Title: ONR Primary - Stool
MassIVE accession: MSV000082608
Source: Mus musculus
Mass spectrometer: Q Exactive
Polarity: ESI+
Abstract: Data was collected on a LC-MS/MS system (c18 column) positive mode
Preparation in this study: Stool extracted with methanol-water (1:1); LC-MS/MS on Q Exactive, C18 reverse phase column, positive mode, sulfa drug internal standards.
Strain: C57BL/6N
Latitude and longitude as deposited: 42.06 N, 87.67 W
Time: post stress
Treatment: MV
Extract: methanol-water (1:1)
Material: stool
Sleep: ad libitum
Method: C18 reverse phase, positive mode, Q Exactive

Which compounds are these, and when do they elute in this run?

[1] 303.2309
303.230 | 100 "precursor"
161.132 | 13 "C12H17+"
95.085 | 12 "C7H11+"
121.101 | 12 "C9H13+"
175.148 | 12 "C13H19+"
81.070 | 12 "C6H9+"
133.101 | 10 "C10H13+"
93.070 | 10 "C7H9+"
123.117 | 9 "C9H15+"
256.885 | 9
92.077 | 8
263.943 | 8
123.977 | 7
214.983 | 7
73.080 | 7
135.117 | 7 "C10H15+"
78.077 | 6
Which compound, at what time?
Ion formula C20H31O2+; adduct and structure open. Confidence 0.99. Elutes at 7.5 min.

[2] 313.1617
313.161 | 100 "precursor"
295.151 | 12 "C12H19N6O3+"
70.065 | 11 "C4H8N+"
86.096 | 6 "C5H12N+"
84.081 | 5 "C5H10N+"
156.076 | 5 "C6H10N3O2+"
215.139 | 4 "C10H19N2O3+"
110.071 | 4 "C5H8N3+"
140.070 | 3 "C7H10NO2+"
303.203 | 3
58.936 | 2
Annotation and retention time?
C12H21N6O4+ fits the precursor and fragments; [M+H]+ of C12H20N6O4. Structure not assigned. Elutes at 2.5 min.

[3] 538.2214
458.264 | 100 "C25H36N3O5+"
222.112 | 66 "C12H16NO3+"
72.081 | 61 "C4H10N+"
206.117 | 50 "C12H16NO2+"
294.217 | 22 "C16H28N3O2+"
277.190 | 20 "C16H25N2O2+"
459.266 | 16
221.128 | 12 "C12H17N2O2+"
293.186 | 8 "C16H25N2O3+"
220.134 | 8 "C13H18NO2+"
310.211 | 4
Identity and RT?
Likely formula C25H35N3O8S ([M+H]+, ion C25H36N3O8S+). Confidence 0.93. Elutes at 2.6 min.

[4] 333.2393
333.240 | 100 "precursor"
91.054 | 36 "C7H7+"
240.269 | 13
107.085 | 10 "C8H11+"
58.065 | 10
142.050 | 6
Which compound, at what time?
Ion formula C19H34NaO3+; adduct and structure open. This ion alone may not settle the call. Confidence 0.98. Elutes at 7.1 min.

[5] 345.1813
328.154 | 100 "C19H22NO4+"
310.143 | 21 "C19H20NO3+"
345.180 | 15 "precursor"
84.081 | 11 "C5H10N+"
329.158 | 10
180.081 | 9 "C13H10N+"
258.149 | 8 "C16H20NO2+"
144.081 | 8 "C10H10N+"
272.165 | 7 "C17H22NO2+"
204.065 | 7 "C11H10NO3+"
292.134 | 4 "C19H18NO2+"
86.096 | 4 "C5H12N+"
284.165 | 4 "C18H22NO2+"
Which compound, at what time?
Ion formula C19H25N2O4+; adduct and structure open. Confidence 0.94. Elutes at 3.3 min.
Structure candidates for C19H21NO4 [M+NH4]+, most likely first: Naloxone, C=CCN1CCC23c4c5ccc(O)c4OC2C(=O)CCC3(O)C1C5: 6% | 6-(1-acetylindol-3-yl)-3,3,5,5-tetramethyloxane-2,4-dione, CC(=O)n1cc(C2OC(=O)C(C)(C)C(=O)C2(C)C)c2ccccc21: 4% | something else: 90%

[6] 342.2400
129.102 | 100 "C6H13N2O+"
84.081 | 44 "C5H10N+"
70.065 | 32 "C4H8N+"
116.071 | 27 "C5H10NO2+"
227.176 | 25 "C12H23N2O2+"
86.096 | 12 "C5H12N+"
174.149 | 12 "C9H20NO2+"
164.071 | 9 "C9H10NO2+"
325.966 | 6
324.218 | 6
130.086 | 5 "C6H12NO2+"
130.065 | 5 "C9H8N+"
56.050 | 5 "C3H6N+"
55.055 | 5 "C4H7+"
What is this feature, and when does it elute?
Likely formula C17H31N3O4 ([M+H]+, ion C17H32N3O4+). Confidence 0.95. Elutes at 2.7 min.
Structure candidates for C17H31N3O4 [M+H]+, most likely first: Ile-Ile-Pro, CCC(C)C(N)C(=O)NC(C(=O)N1CCCC1C(=O)O)C(C)CC: 9% | Ile-Leu-Pro, CCC(C)C(N)C(=O)NC(CC(C)C)C(=O)N1CCCC1C(=O)O: 5% | Leu-Ile-Pro, CCC(C)C(NC(=O)C(N)CC(C)C)C(=O)N1CCCC1C(=O)O: 5% | Leu-Leu-Pro, CC(C)CC(N)C(=O)NC(CC(C)C)C(=O)N1CCCC1C(=O)O: 4% | something else: 77%

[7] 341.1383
165.018 | 100 "C8H5O4+"
183.029 | 82 "C8H7O5+"
285.075 | 57 "C16H13O5+"
341.140 | 40 "precursor"
322.260 | 37
81.070 | 18 "C6H9+"
93.070 | 7 "C7H9+"
107.086 | 7 "C8H11+"
125.096 | 7 "C8H13O+"
179.034 | 6 "C9H7O4+"
95.085 | 5 "C7H11+"
295.239 | 5
67.055 | 5 "C5H7+"
98.130 | 4
264.986 | 4
129.070 | 4 "C10H9+"
What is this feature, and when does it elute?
Ion formula C20H21O5+; adduct and structure open. Class: Flavonoids. Confidence 1.00. Elutes at 5.3 min.

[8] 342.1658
342.165 | 100 "precursor"
84.081 | 77 "C5H10N+"
70.065 | 66 "C4H8N+"
296.160 | 51 "C14H22N3O4+"
110.071 | 38 "C5H8N3+"
116.071 | 26 "C5H10NO2+"
130.086 | 17 "C6H12NO2+"
128.071 | 14 "C6H10NO2+"
95.060 | 8 "C5H7N2+"
156.077 | 7 "C6H10N3O2+"
72.081 | 6 "C4H10N+"
142.086 | 6 "C7H12NO2+"
84.044 | 6 "C4H6NO+"
112.076 | 6
168.066 | 5 "C8H10NO3+"
129.102 | 5 "C6H13N2O+"
136.075 | 5 "C8H10NO+"
227.103 | 5 "C10H15N2O4+"
83.060 | 4 "C4H7N2+"
86.061 | 4 "C4H8NO+"
228.132 | 4
169.096 | 4 "C8H13N2O2+"
85.085 | 4
229.117 | 4
96.081 | 4 "C6H10N+"
196.061 | 4 "C9H10NO4+"
324.150 | 4
122.072 | 4 "C6H8N3+"
Annotation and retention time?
Likely formula C15H23N3O6 ([M+H]+, ion C15H24N3O6+). Confidence 0.70. Elutes at 0.5 min.

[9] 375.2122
84.081 | 100 "C5H10N+"
128.070 | 80 "C6H10NO2+"
130.086 | 66 "C6H12NO2+"
203.102 | 51 "C8H15N2O4+"
375.211 | 39 "precursor"
142.086 | 27 "C7H12NO2+"
98.096 | 26 "C6H12N+"
82.065 | 8 "C5H8N+"
147.113 | 7 "C6H15N2O2+"
70.065 | 6 "C4H8N+"
329.209 | 5
315.276 | 5
275.140 | 4
Which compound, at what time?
Best ion formula, uncertain: C17H31N2O7+. This ion alone may not settle the call. Confidence 0.57. Elutes at 0.7 min.

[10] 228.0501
139.039 | 100 "C7H7O3+"
228.050 | 67 "precursor"
154.050 | 58 "C7H8NO3+"
182.045 | 43 "C8H8NO4+"
116.070 | 41
84.044 | 37 "C4H6NO+"
138.055 | 31 "C7H8NO2+"
70.065 | 25
200.055 | 21 "C8H10NO5+"
111.044 | 20 "C6H7O2+"
212.092 | 17
114.055 | 17 "C5H8NO2+"
86.096 | 17
168.029 | 16 "C7H6NO4+"
74.024 | 16 "C2H4NO2+"
186.039 | 14 "C7H8NO5+"
84.081 | 13
110.060 | 12 "C6H8NO+"
96.044 | 12 "C5H6NO+"
192.114 | 12
124.039 | 11 "C6H6NO2+"
126.055 | 11 "C6H8NO2+"
212.127 | 10
156.065 | 10 "C7H10NO3+"
141.102 | 9
142.050 | 8 "C6H8NO3+"
184.097 | 8
182.081 | 7
Which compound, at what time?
Likely formula C9H9NO6 ([M+H]+, ion C9H10NO6+). Confidence 0.73. Elutes at 0.5 min.

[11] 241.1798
121.101 | 100 "C9H13+"
177.164 | 77 "C13H21+"
93.070 | 65 "C7H9+"
107.085 | 49 "C8H11+"
81.070 | 48 "C6H9+"
95.085 | 48 "C7H11+"
135.117 | 34 "C10H15+"
67.055 | 32 "C5H7+"
187.149 | 31 "C14H19+"
205.158 | 30 "C14H21O+"
55.055 | 30 "C4H7+"
109.101 | 29 "C8H13+"
79.054 | 24 "C6H7+"
223.169 | 19 "C14H23O2+"
69.070 | 18 "C5H9+"
159.117 | 17 "C12H15+"
145.102 | 17 "C11H13+"
121.065 | 16 "C8H9O+"
205.122 | 16
101.060 | 13 "C5H9O2+"
97.065 | 10 "C6H9O+"
131.085 | 10 "C10H11+"
111.044 | 9 "C6H7O2+"
163.148 | 8 "C12H19+"
83.086 | 8 "C6H11+"
223.133 | 7
97.101 | 7 "C7H13+"
133.101 | 7
Which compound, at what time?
Ion formula C14H25O3+; adduct and structure open. Confidence 0.99. Elutes at 3.5 min.

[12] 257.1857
257.186 | 100 "precursor"
239.176 | 12 "C13H23N2O2+"
84.081 | 11 "C5H10N+"
186.148 | 8 "C10H20NO2+"
168.138 | 7 "C10H18NO+"
140.068 | 3
95.085 | 3 "C7H11+"
110.071 | 3
133.101 | 2 "C10H13+"
157.101 | 2 "C12H13+"
196.132 | 2 "C11H18NO2+"
119.085 | 2 "C9H11+"
67.055 | 2 "C5H7+"
109.101 | 2 "C8H13+"
230.738 | 2
194.155 | 2
234.152 | 2
86.096 | 2 "C5H12N+"
93.070 | 2 "C7H9+"
177.127 | 2 "C12H17O+"
139.111 | 2
155.106 | 2 "C9H15O2+"
82.065 | 2 "C5H8N+"
238.179 | 2
146.086 | 2
Annotation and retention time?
Best ion formula, uncertain: C13H25N2O3+. Confidence 0.80. Elutes at 3.0 min.

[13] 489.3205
191.143 | 100 "C13H19O+"
175.148 | 92 "C13H19+"
193.159 | 67 "C13H21O+"
187.148 | 58 "C14H19+"
133.101 | 56 "C10H13+"
173.133 | 56 "C13H17+"
161.133 | 53 "C12H17+"
95.085 | 52 "C7H11+"
145.101 | 47 "C11H13+"
119.085 | 44 "C9H11+"
407.297 | 42
159.117 | 42 "C12H15+"
149.133 | 41 "C11H17+"
107.086 | 39 "C8H11+"
121.101 | 37 "C9H13+"
147.117 | 34 "C11H15+"
111.081 | 30 "C7H11O+"
105.070 | 30 "C8H9+"
81.070 | 29 "C6H9+"
93.070 | 29 "C7H9+"
109.101 | 28 "C8H13+"
217.160 | 28
215.143 | 24 "C15H19O+"
135.117 | 22 "C10H15+"
233.154 | 21 "C15H21O2+"
131.086 | 21 "C10H11+"
209.154 | 21 "C13H21O2+"
489.323 | 21 "precursor"
Annotation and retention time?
Likely formula C29H44O6 ([M+H]+, ion C29H45O6+). Confidence 0.92. Elutes at 4.7 min.
Structure candidates for C29H44O6 [M+H]+, most likely first: CC1(C)CCC2(C(=O)O)CCC3=C(CCC4C3(C)CCC3C4(C)CC(O)C(O)C3(C)C(=O)O)C2C1: 16% | something else: 84%

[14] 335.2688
206.190 | 100 "C14H24N+"
84.081 | 89 "C5H10N+"
335.270 | 84 "precursor"
70.065 | 33 "C4H8N+"
218.154 | 25 "C14H20NO+"
130.086 | 22 "C6H12NO2+"
290.248 | 16 "C19H32NO+"
271.169 | 15
98.984 | 14
317.175 | 9
132.084 | 9
119.086 | 8 "C9H11+"
164.143 | 8 "C11H18N+"
109.101 | 7 "C8H13+"
81.070 | 6 "C6H9+"
67.054 | 6 "C5H7+"
93.069 | 6 "C7H9+"
83.049 | 6 "C5H7O+"
155.118 | 5 "C8H15N2O+"
105.070 | 5 "C8H9+"
55.055 | 5 "C4H7+"
236.165 | 5 "C14H22NO2+"
86.097 | 5 "C5H12N+"
330.953 | 5
121.101 | 4 "C9H13+"
69.034 | 4 "C4H5O+"
What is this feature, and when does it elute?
Ion formula C20H35N2O2+; adduct and structure open. Confidence 0.92. Elutes at 3.3 min.

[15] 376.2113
312.195 | 100 "C20H26NO2+"
330.205 | 38 "C20H28NO3+"
313.175 | 27
81.070 | 25 "C6H9+"
134.061 | 20 "C8H8NO+"
95.086 | 19 "C7H11+"
67.055 | 19 "C5H7+"
295.170 | 10 "C20H23O2+"
93.070 | 9 "C7H9+"
121.101 | 8 "C9H13+"
230.165 | 8
149.133 | 7 "C11H17+"
376.210 | 7 "precursor"
133.102 | 6 "C10H13+"
109.101 | 6 "C8H13+"
161.060 | 6 "C10H9O2+"
91.055 | 6 "C7H7+"
69.070 | 6 "C5H9+"
79.054 | 6 "C6H7+"
119.074 | 6
119.085 | 6 "C9H11+"
133.066 | 6 "C9H9O+"
107.086 | 5 "C8H11+"
159.081 | 5 "C11H11O+"
70.066 | 5 "C4H8N+"
86.097 | 5 "C5H12N+"
157.066 | 5 "C11H9O+"
131.086 | 5 "C10H11+"
What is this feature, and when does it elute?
Best ion formula, uncertain: C21H30NO5+. Confidence 0.79. Elutes at 4.2 min.

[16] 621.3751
621.374 | 100 "precursor"
521.361 | 10
161.132 | 6 "C12H17+"
311.943 | 6
253.827 | 6
375.267 | 5
123.994 | 5
150.166 | 5
235.994 | 4
136.073 | 4
67.055 | 4 "C5H7+"
55.046 | 4
Which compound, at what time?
Ion formula C36H54NaO7+; adduct and structure open. This ion alone may not settle the call. Confidence 0.93. Elutes at 6.5 min.

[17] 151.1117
151.112 | 100 "precursor"
95.049 | 19 "C6H7O+"
81.034 | 11 "C5H5O+"
105.070 | 11 "C8H9+"
123.080 | 10 "C8H11O+"
67.055 | 9 "C5H7+"
81.070 | 8 "C6H9+"
95.085 | 7 "C7H11+"
79.054 | 6 "C6H7+"
109.064 | 6 "C7H9O+"
107.085 | 6 "C8H11+"
57.070 | 6 "C4H9+"
133.101 | 5 "C10H13+"
91.054 | 3 "C7H7+"
109.101 | 2 "C8H13+"
100.024 | 2
128.019 | 2
93.070 | 2 "C7H9+"
133.065 | 2
55.018 | 1 "C3H3O+"
56.050 | 1
88.018 | 1
What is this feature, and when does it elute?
Ion formula C10H15O+; adduct and structure open. Confidence 1.00. Elutes at 3.8 min.
Structure candidates for C10H16O2 [M+H-H2O]+, most likely first: (5-pentylfuran-2-yl)methanol, CCCCCc1ccc(CO)o1: 5% | Jasmine lactone, CCC=CCC1CCCC(=O)O1: 5% | 4,5-Epoxy-(E)-2-decenal, CCCCCC1OC1C=CC=O: 3% | something else: 87%

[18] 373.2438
355.234 | 100 "C17H31N4O4+"
373.245 | 44 "precursor"
172.133 | 23 "C9H18NO2+"
116.070 | 18 "C5H10NO2+"
70.065 | 18 "C4H8N+"
240.170 | 16 "C12H22N3O2+"
84.081 | 14 "C5H10N+"
341.218 | 9 "C16H29N4O4+"
198.149 | 9 "C11H20NO2+"
154.122 | 9 "C9H16NO+"
158.093 | 9 "C6H12N3O2+"
356.238 | 6
86.097 | 6 "C5H12N+"
Annotation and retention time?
Best formula C17H32N4O5 as [M+H]+; not identified further. Elutes at 2.6 min.

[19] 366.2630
366.263 | 100 "precursor"
125.096 | 72 "C8H13O+"
334.237 | 51 "C20H32NO3+"
97.101 | 36 "C7H13+"
107.085 | 31 "C8H11+"
203.127 | 27 "C10H19O4+"
182.154 | 13 "C11H20NO+"
71.086 | 13 "C5H11+"
236.164 | 11 "C14H22NO2+"
99.081 | 10 "C6H11O+"
81.070 | 10 "C6H9+"
135.081 | 9 "C9H11O+"
208.132 | 8
153.091 | 8 "C9H13O2+"
55.055 | 7 "C4H7+"
What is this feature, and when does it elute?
Ion formula C21H36NO4+; adduct and structure open. Confidence 0.98. Elutes at 6.8 min.

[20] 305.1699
100.076 | 100 "C5H10NO+"
146.081 | 69 "C6H12NO3+"
259.165 | 31 "C12H23N2O4+"
305.171 | 17 "precursor"
116.071 | 12
132.102 | 7
130.086 | 7
86.096 | 6
84.081 | 6 "C5H10N+"
156.065 | 4 "C7H10NO3+"
120.081 | 4
Annotation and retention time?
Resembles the [M+H]+ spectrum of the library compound (CC(NC(C(=O)O)C(C)O)C(=O)O, m/z 192.0866); the precursor differs by +C6H11NO. Likely C13H24N2O6, observed as [M+H]+. Treat the relationship as a lead only. Elutes at 1.0 min.

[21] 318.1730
258.152 | 100 "C13H24NO2S+"
212.146 | 35 "C12H22NS+"
318.173 | 23 "precursor"
272.168 | 20 "C14H26NO2S+"
81.070 | 7 "C6H9+"
95.086 | 6 "C7H11+"
107.086 | 5 "C8H11+"
121.102 | 4 "C9H13+"
Which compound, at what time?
Likely formula C15H27NO4S ([M+H]+, ion C15H28NO4S+). Confidence 0.81. Elutes at 4.5 min.

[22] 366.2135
136.062 | 100 "C5H6N5+"
366.213 | 52 "precursor"
84.081 | 19 "C5H10N+"
348.202 | 8 "C17H26N5O3+"
130.086 | 6 "C6H12NO2+"
236.164 | 5 "C14H22NO2+"
218.154 | 5 "C14H20NO+"
70.065 | 5 "C4H8N+"
Which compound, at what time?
Formula only (level 4): C17H27N5O4, [M+H]+. Elutes at 2.7 min.

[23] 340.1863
340.186 | 100 "precursor"
84.081 | 53 "C5H10N+"
110.071 | 27 "C5H8N3+"
130.086 | 22 "C6H12NO2+"
70.065 | 19 "C4H8N+"
277.155 | 16 "C15H21N2O3+"
295.165 | 16 "C15H23N2O4+"
72.081 | 12 "C4H10N+"
156.077 | 11 "C6H10N3O2+"
211.053 | 11
295.111 | 6
294.181 | 6 "C15H24N3O3+"
122.071 | 6 "C6H8N3+"
194.104 | 5
136.076 | 5 "C8H10NO+"
322.175 | 4 "C16H24N3O4+"
164.070 | 4 "C9H10NO2+"
128.070 | 4 "C6H10NO2+"
100.076 | 4 "C5H10NO+"
322.134 | 4
322.087 | 4
116.070 | 4 "C5H10NO2+"
294.144 | 3 "C14H20N3O4+"
86.096 | 3 "C5H12N+"
140.070 | 3 "C7H10NO2+"
217.047 | 3
184.096 | 3
176.070 | 3 "C10H10NO2+"
Which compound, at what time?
Best ion formula, uncertain: C16H26N3O5+. Confidence 0.83. Elutes at 0.5 min.

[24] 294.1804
84.081 | 100 "C5H10N+"
102.091 | 21 "C5H12NO+"
294.181 | 20 "precursor"
129.102 | 20 "C6H13N2O+"
72.081 | 14 "C4H10N+"
206.117 | 12 "C12H16NO2+"
130.086 | 11 "C6H12NO2+"
120.081 | 11 "C8H10N+"
102.055 | 10 "C4H8NO2+"
87.044 | 10 "C4H7O2+"
147.112 | 9 "C6H15N2O2+"
136.039 | 9 "C7H6NO2+"
70.066 | 8 "C4H8N+"
147.077 | 6 "C5H11N2O3+"
277.156 | 6
101.108 | 6 "C5H13N2+"
130.050 | 5 "C5H8NO3+"
84.045 | 5 "C4H6NO+"
197.054 | 4
Which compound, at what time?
Ion formula C15H24N3O3+; adduct and structure open. Class: Carboxylic acids and derivatives. Confidence 0.99. Elutes at 0.5 min.

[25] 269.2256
269.225 | 100 "precursor"
157.101 | 16 "C12H13+"
71.086 | 16 "C5H11+"
171.117 | 16 "C13H15+"
57.070 | 14 "C4H9+"
95.085 | 9 "C7H11+"
131.086 | 7 "C10H11+"
85.088 | 6
Annotation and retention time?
Ion formula C20H29+; adduct and structure open. Confidence 0.99. Elutes at 7.8 min.
